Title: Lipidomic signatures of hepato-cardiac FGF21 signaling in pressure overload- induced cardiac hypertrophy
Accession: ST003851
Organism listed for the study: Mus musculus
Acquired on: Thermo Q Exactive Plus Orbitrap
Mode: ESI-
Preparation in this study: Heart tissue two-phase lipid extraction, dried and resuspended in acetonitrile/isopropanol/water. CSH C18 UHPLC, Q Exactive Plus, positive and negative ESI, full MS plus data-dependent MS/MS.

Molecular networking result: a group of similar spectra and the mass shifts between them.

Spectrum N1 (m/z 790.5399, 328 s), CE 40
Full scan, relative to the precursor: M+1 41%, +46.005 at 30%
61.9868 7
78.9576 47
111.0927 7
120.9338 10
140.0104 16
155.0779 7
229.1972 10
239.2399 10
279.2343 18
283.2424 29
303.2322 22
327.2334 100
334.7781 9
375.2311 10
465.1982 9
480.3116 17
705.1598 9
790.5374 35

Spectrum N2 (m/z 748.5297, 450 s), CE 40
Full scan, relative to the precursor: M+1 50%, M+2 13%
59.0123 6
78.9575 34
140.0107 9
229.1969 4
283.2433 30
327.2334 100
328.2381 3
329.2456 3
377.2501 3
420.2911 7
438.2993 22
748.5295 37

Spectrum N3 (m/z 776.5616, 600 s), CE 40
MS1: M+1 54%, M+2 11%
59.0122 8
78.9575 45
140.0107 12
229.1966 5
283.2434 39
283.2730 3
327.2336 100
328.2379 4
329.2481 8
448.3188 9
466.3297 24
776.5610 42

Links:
N2 to N3: +28.0319, +C2H4
N2 to N1: +42.0102, +C2H2O

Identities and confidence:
N2: Likely formula C43H76NO7P ([M-H]-, ion C43H75NO7P-). Class: Glycerophospholipids.
N3: Likely formula C45H80NO7P ([M-H]-, ion C45H79NO7P-). Class: Glycerophospholipids.
N1: Likely formula C45H78NO8P ([M-H]-, ion C45H77NO8P-). Class: Glycerophospholipids.
